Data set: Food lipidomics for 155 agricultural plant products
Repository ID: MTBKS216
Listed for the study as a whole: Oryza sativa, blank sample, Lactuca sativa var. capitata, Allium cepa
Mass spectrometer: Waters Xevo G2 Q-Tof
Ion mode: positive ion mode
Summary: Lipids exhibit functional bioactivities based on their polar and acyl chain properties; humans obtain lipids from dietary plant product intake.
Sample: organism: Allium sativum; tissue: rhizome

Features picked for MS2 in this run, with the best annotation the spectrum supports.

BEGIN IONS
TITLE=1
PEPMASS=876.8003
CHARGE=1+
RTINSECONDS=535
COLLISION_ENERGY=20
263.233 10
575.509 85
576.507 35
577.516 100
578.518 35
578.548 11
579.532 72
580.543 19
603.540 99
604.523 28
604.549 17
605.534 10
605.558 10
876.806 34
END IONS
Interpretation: The ion is C55H106NO6+. Likely class: Glycerolipids.
Assigned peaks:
576.507 = C37H68O4+•
577.516 = C37H69O4+
578.548 = C37H72NO3+
579.532 = C37H71O4+
604.549 = C35H74NO6+
605.534 = C38H71NO4+•
876.806 = C55H106NO6+ (precursor)

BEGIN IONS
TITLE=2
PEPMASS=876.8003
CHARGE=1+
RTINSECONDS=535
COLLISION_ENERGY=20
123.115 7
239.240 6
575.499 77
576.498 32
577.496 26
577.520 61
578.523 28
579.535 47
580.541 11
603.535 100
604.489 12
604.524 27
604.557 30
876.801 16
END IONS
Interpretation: The ion is C55H106NO6+.
Assigned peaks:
575.499 = C37H67O4+
576.498 = C36H66NO4+
577.520 = C37H69O4+
579.535 = C37H71O4+
603.535 = C39H71O4+
876.801 = C55H106NO6+ (precursor)

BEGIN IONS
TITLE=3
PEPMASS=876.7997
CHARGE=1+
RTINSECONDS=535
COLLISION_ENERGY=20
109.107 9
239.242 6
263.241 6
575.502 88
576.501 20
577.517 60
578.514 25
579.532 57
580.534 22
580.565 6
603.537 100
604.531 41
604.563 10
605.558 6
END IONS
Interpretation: The ion is C55H106NO6+.
Assigned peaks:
575.502 = C37H67O4+
576.501 = C36H66NO4+
577.517 = C37H69O4+
578.514 = C36H68NO4+
579.532 = C37H71O4+
580.565 = C37H74NO3+
603.537 = C39H71O4+
604.531 = C38H70NO4+
604.563 = C39H74NO3+

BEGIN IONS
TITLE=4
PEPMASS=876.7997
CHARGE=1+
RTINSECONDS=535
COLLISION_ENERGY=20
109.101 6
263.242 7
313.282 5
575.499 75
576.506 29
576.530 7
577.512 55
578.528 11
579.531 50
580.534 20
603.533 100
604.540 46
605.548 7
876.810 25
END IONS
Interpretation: The ion is C55H106NO6+.
Assigned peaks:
109.101 = C8H13+
579.531 = C37H71O4+
603.533 = C39H71O4+
604.540 = C39H72O4+•
605.548 = C39H73O4+
876.810 = C55H106NO6+ (precursor)

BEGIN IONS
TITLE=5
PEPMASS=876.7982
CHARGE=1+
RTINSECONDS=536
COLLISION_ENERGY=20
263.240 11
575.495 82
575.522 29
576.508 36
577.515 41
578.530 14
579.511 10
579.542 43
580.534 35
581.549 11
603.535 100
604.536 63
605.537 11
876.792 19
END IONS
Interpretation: The ion is C55H106NO6+.
Assigned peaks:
575.495 = C36H65NO4+•
575.522 = C34H71O6+
576.508 = C37H68O4+•
577.515 = C37H69O4+
580.534 = C36H70NO4+
581.549 = C37H73O4+
603.535 = C39H71O4+
876.792 = C55H106NO6+ (precursor)

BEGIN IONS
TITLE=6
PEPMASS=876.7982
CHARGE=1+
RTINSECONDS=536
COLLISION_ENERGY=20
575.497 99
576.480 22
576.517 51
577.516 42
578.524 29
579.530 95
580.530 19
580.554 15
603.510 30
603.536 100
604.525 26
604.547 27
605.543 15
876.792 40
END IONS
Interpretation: The ion is C55H106NO6+. Likely class: Glycerolipids.
Assigned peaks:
576.517 = C33H70NO6+
577.516 = C37H69O4+
579.530 = C37H71O4+
580.530 = C36H70NO4+
603.536 = C39H71O4+
604.547 = C35H74NO6+
876.792 = C55H106NO6+ (precursor)

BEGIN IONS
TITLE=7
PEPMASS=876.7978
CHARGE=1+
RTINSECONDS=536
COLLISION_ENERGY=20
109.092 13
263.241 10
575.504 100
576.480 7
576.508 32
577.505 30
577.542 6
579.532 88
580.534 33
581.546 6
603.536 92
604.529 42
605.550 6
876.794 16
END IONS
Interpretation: The ion is C55H106NO6+.
Assigned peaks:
575.504 = C37H67O4+
577.505 = C36H67NO4+•
579.532 = C37H71O4+
603.536 = C39H71O4+
604.529 = C38H70NO4+
605.550 = C39H73O4+
876.794 = C55H106NO6+ (precursor)

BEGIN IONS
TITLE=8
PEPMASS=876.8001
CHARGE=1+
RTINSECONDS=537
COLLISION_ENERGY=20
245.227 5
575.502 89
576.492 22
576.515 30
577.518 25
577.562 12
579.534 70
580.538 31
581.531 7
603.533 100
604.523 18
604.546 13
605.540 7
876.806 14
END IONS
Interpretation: Level 3: TG 52:2 | C55H102O6 | [M+NH4]+.
Assigned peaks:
245.227 = C18H29+
575.502 = C37H67O4+
576.515 = C37H68O4+•
577.518 = C37H69O4+
579.534 = C37H71O4+
603.533 = C39H71O4+
604.546 = C39H72O4+•
876.806 = C55H106NO6+ (precursor)

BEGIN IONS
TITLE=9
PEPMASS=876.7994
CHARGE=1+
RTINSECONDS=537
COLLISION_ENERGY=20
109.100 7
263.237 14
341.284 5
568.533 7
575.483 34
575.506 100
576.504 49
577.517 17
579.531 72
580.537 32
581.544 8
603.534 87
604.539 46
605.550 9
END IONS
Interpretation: triacylglycerol; TG 52:2; C55H102O6; [M+NH4]+.
Assigned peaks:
263.237 = C18H31O+
341.284 = C24H37O+
568.533 = C35H70NO4+
575.506 = C37H67O4+
577.517 = C37H69O4+
579.531 = C37H71O4+
603.534 = C39H71O4+
604.539 = C39H72O4+•
605.550 = C39H73O4+

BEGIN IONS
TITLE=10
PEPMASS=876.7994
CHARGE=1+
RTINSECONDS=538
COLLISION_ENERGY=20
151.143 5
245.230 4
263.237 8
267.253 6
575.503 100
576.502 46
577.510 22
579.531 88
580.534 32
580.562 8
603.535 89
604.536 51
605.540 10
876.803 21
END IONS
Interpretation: The ion is C55H106NO6+.
Assigned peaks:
263.237 = C18H31O+
575.503 = C37H67O4+
576.502 = C36H66NO4+
579.531 = C37H71O4+
603.535 = C39H71O4+
876.803 = C55H106NO6+ (precursor)

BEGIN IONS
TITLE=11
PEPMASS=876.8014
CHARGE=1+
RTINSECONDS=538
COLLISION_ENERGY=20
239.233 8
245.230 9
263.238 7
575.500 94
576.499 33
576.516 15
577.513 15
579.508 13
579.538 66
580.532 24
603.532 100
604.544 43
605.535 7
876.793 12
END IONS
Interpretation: The ion is C55H106NO6+. Likely class: Glycerolipids.
Assigned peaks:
263.238 = C18H31O+
575.500 = C37H67O4+
576.499 = C36H66NO4+
576.516 = C33H70NO6+
579.538 = C37H71O4+
580.532 = C36H70NO4+
603.532 = C39H71O4+
604.544 = C39H72O4+•
876.793 = C55H106NO6+ (precursor)

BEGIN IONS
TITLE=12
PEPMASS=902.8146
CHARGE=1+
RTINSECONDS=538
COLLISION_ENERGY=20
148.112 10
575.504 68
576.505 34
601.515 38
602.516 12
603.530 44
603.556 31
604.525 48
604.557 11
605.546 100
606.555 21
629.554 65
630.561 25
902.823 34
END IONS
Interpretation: triacylglycerol; TG 54:3; C57H104O6; [M+NH4]+.
Assigned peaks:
148.112 = C10H14N+
575.504 = C37H67O4+
601.515 = C39H69O4+
603.530 = C39H71O4+
603.556 = C36H75O6+
605.546 = C39H73O4+
629.554 = C41H73O4+
630.561 = C41H74O4+•
902.823 = C57H108NO6+ (precursor)
